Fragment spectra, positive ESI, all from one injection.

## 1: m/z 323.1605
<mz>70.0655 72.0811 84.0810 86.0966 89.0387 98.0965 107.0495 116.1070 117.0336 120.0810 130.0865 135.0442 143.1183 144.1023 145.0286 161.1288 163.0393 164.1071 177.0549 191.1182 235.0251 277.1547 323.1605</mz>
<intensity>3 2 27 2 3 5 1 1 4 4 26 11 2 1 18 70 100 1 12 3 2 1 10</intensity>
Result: Ion C16H23N2O5+, likely [M+H]+ of C16H22N2O5; structure open. tR 7.8 min.
Annotated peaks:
- 84.0810 C5H10N+
- 98.0965 C6H12N+
- 117.0336 C8H5O+
- 130.0865 C6H12NO2+ (C10H11NO3 lost)
- 135.0442 C8H7O2+ (C8H16N2O3 lost)
- 145.0286 C9H5O2+ (C7H18N2O3 lost)
- 161.1288 C7H17N2O2+ (C9H6O3 lost)
- 163.0393 C9H7O3+ (C7H16N2O2 lost)
- 177.0549 C10H9O3+ (C6H14N2O2 lost)
- 323.1605 C16H23N2O5+ (precursor)

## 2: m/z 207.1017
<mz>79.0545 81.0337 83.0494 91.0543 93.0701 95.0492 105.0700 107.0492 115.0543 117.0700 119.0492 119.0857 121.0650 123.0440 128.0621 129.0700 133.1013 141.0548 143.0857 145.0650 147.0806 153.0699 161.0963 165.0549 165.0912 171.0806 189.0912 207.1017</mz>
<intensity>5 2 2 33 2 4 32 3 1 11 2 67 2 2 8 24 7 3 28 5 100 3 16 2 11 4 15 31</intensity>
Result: Composition C12H15O3+; not identified further. tR 7.8 min.
Annotated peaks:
- 79.0545 C6H7+ (C6H8O3 lost)
- 91.0543 C7H7+ (C5H8O3 lost)
- 95.0492 C6H7O+ (C6H8O2 lost)
- 105.0700 C8H9+ (C4H6O3 lost)
- 117.0700 C9H9+ (C3H6O3 lost)
- 119.0857 C9H11+ (C3H4O3 lost)
- 129.0700 C10H9+ (C2H6O3 lost)
- 133.1013 C10H13+ (C2H2O3 lost)
- 143.0857 C11H11+ (CH2O2 + H2O lost)
- 145.0650 C10H9O+ (C2H6O2 lost)
- 147.0806 C10H11O+ (C2H4O2 lost)
- 161.0963 C11H13O+ (CH2O2 lost)
- 165.0912 C10H13O2+ (C2H2O lost)
- 171.0806 C12H11O+ (2 H2O lost)
- 189.0912 C12H13O2+ (H2O lost)
- 207.1017 C12H15O3+ (precursor)

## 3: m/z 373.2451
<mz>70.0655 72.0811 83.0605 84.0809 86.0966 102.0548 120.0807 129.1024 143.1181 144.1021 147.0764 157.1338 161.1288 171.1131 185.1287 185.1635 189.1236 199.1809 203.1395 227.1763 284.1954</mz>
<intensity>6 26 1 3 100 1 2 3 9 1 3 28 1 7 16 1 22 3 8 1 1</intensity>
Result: Ion C17H33N4O5+, likely [M+H]+ of C17H32N4O5; structure open. Likely class: Polypeptides. tR 7.8 min.
Annotated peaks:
- 70.0655 C4H8N+
- 72.0811 C4H10N+
- 86.0966 C5H12N+
- 143.1181 C7H15N2O+
- 157.1338 C8H17N2O+
- 171.1131 C8H15N2O2+
- 185.1287 C9H17N2O2+ (C8H16N2O3 lost)
- 189.1236 C8H17N2O3+ (C9H16N2O2 lost)
- 203.1395 C9H19N2O3+ (C8H14N2O2 lost)
Ranked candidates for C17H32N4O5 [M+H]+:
- CCC(C)C(NC(=O)C(C)NC(=O)C(N)C(C)C)C(=O)NC(C)C(=O)O (0.10)
- CCC(C)C(NC(=O)C(NC(=O)C(C)N)C(C)C)C(=O)NC(C)C(=O)O (0.06)
- CCC(C)C(NC(=O)CN)C(=O)NC(CC(C)C)C(=O)NC(C)C(=O)O (0.05)
- other (0.79)

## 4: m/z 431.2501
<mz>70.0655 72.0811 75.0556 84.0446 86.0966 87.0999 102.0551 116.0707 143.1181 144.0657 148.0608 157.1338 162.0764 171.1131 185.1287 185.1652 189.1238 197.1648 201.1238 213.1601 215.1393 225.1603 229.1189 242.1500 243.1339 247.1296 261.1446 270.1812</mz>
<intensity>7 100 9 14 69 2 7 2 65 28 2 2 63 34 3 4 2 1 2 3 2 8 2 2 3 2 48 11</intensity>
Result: Ion C19H35N4O7+, likely [M+H]+ of C19H34N4O7; structure open. tR 7.9 min.
Annotated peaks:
- 70.0655 C4H8N+
- 72.0811 C4H10N+
- 75.0556 C2H7N2O+
- 84.0446 C4H6NO+
- 86.0966 C5H12N+
- 102.0551 C4H8NO2+
- 143.1181 C7H15N2O+
- 144.0657 C6H10NO3+
- 162.0764 C6H12NO4+
- 171.1131 C8H15N2O2+
- 225.1603 C12H21N2O2+
- 261.1446 C11H21N2O5+ (C8H14N2O2 lost)
- 270.1812 C13H24N3O3+ (C6H11NO4 lost)

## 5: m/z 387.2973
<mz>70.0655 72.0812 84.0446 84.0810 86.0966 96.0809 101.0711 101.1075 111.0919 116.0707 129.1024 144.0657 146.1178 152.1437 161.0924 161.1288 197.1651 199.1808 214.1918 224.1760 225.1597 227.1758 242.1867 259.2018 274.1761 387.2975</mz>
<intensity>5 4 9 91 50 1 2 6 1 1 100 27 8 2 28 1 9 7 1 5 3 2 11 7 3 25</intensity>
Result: Ion C19H39N4O4+, likely [M+H]+ of C19H38N4O4; structure open. Likely class: Polypeptides. tR 7.8 min.
Annotated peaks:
- 70.0655 C4H8N+
- 84.0446 C4H6NO+
- 84.0810 C5H10N+
- 86.0966 C5H12N+
- 101.1075 C5H13N2+
- 129.1024 C6H13N2O+
- 144.0657 C6H10NO3+
- 146.1178 C7H16NO2+
- 161.0924 C6H13N2O3+
- 197.1651 C11H21N2O+ (C8H18N2O3 lost)
- 199.1808 C11H23N2O+ (C8H16N2O3 lost)
- 224.1760 C12H22N3O+ (C7H17NO3 lost)
- 242.1867 C12H24N3O2+ (C7H15NO2 lost)
- 259.2018 C13H27N2O3+ (C6H12N2O lost)
- 387.2975 C19H39N4O4+ (precursor)

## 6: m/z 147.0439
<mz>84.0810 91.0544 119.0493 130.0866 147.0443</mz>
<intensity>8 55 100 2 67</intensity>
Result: Composition C9H7O2+; not identified further. tR 7.8 min.
Annotated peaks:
- 91.0544 C7H7+ (C2O2 lost)
- 119.0493 C8H7O+ (CO lost)
- 147.0443 C9H7O2+ (precursor)

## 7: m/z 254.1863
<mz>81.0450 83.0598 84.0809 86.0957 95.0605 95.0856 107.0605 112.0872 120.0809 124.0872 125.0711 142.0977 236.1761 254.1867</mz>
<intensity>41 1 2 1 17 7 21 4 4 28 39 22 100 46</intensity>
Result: Ion C13H24N3O2+, likely [M+H]+ of C13H23N3O2; structure open. tR 7.8 min.
Annotated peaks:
- 81.0450 C4H5N2+ (C9H19NO2 lost)
- 95.0605 C5H7N2+ (C8H17NO2 lost)
- 95.0856 C7H11+ (C6H13N3O2 lost)
- 107.0605 C6H7N2+ (C7H17NO2 lost)
- 124.0872 C6H10N3+ (C7H14O2 lost)
- 125.0711 C6H9N2O+ (C7H15NO lost)
- 142.0977 C6H12N3O+ (C7H12O lost)
- 236.1761 C13H22N3O+ (H2O lost)
- 254.1867 C13H24N3O2+ (precursor)
Ranked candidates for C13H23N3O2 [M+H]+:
- CCCCCCC(=O)NC(CO)Cc1cnc[nH]1 (in silico) (0.18)
- other (0.82)

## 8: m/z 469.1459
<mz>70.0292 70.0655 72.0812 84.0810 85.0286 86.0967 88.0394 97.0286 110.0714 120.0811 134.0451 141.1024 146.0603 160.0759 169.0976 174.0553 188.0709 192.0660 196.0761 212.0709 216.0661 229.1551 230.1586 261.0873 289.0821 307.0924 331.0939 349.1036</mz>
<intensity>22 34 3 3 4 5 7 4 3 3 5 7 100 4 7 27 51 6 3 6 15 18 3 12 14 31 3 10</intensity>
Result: Ion C20H25N2O11+, likely [M+H]+ of C20H24N2O11; structure open. tR 7.9 min.
Annotated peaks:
- 70.0292 C3H4NO+
- 70.0655 C4H8N+
- 85.0286 C4H5O2+
- 86.0967 C5H12N+
- 88.0394 C3H6NO2+
- 134.0451 C4H8NO4+
- 141.1024 C7H13N2O+
- 146.0603 C9H8NO+
- 169.0976 C8H13N2O2+
- 174.0553 C10H8NO2+
- 188.0709 C11H10NO2+
- 192.0660 C10H10NO3+
- 212.0709 C13H10NO2+
- 216.0661 C12H10NO3+
- 261.0873 C13H13N2O4+
- 289.0821 C14H13N2O5+ (C6H12O6 lost)
- 307.0924 C14H15N2O6+ (C6H10O5 lost)
- 349.1036 C16H17N2O7+ (C4H8O4 lost)
Ranked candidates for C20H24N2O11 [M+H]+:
- O=C(O)CC(NC(=O)CC1C(=O)N(C2OC(CO)C(O)C(O)C2O)c2ccccc21)C(=O)O (0.19)
- other (0.81)

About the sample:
Organism or sample type: Solanum lycopersicum
Acquired on: Q Exactive
Method: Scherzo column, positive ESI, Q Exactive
Extract: methanol-water (1:1)
Material: Endocarp
Data set: Tomato Endophyte Positive Mode
